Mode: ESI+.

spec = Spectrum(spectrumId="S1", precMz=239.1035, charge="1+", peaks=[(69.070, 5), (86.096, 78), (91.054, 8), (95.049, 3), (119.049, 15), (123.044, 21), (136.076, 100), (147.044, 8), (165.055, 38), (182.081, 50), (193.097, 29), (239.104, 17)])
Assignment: Neutral formula C11H14N2O4 ([M+H]+); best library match Gly-Tyr, SMILES NCC(=O)NC(Cc1ccc(O)cc1)C(=O)O. Belongs to Carboxylic acids and derivatives. Observed at 1.1 min.
Assigned peaks: m/z 91.054 C7H7+ benzyl/tropylium | m/z 95.049 C6H7O+ (piece *c1ccc(O)cc1) | m/z 119.049 C8H7O+ | m/z 123.044 C7H7O2+ | m/z 136.076 C8H10NO+ tyrosine immonium | m/z 147.044 C9H7O2+ loss of C2H8N2O2 | m/z 165.055 C9H9O3+ (piece *C(Cc1ccc(O)cc1)C(=O)O) | m/z 182.081 C9H12NO3+ (piece *NC(Cc1ccc(O)cc1)C(=O)O) | m/z 193.097 C10H13N2O2+ loss of CH2O2 | m/z 239.104 C11H15N2O4+ precursor

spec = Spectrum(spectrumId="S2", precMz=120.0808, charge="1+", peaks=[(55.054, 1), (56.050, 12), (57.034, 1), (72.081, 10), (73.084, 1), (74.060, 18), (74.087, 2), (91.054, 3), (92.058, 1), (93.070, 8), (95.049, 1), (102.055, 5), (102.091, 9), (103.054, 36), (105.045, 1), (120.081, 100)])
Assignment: Ion formula C8H10N+; adduct and structure open. Possibly formed in the source. (p = 1.00). Observed at 1.1 min.
Assigned peaks: m/z 56.050 C3H6N+ loss of C5H4 | m/z 91.054 C7H7+ loss of CH3N | m/z 93.070 C7H9+ loss of HCN | m/z 103.054 C8H7+ loss of NH3 | m/z 120.081 C8H10N+ precursor

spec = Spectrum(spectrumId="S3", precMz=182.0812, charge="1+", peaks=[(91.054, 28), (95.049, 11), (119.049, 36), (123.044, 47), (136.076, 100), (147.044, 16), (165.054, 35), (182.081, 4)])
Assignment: Ion formula C9H12NO3+; adduct and structure open. Likely class: Carboxylic acids and derivatives. (p = 1.00). Observed at 1.1 min.
Assigned peaks: m/z 91.054 C7H7+ loss of C2H5NO3 | m/z 95.049 C6H7O+ loss of C3H5NO2 | m/z 119.049 C8H7O+ loss of CH5NO2 | m/z 123.044 C7H7O2+ loss of C2H5NO | m/z 136.076 C8H10NO+ loss of CH2O2 | m/z 147.044 C9H7O2+ loss of H2O + NH3 | m/z 165.054 C9H9O3+ loss of NH3 | m/z 182.081 C9H12NO3+ precursor

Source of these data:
Organism or sample type: Mus musculus
Instrument: Q Exactive
Data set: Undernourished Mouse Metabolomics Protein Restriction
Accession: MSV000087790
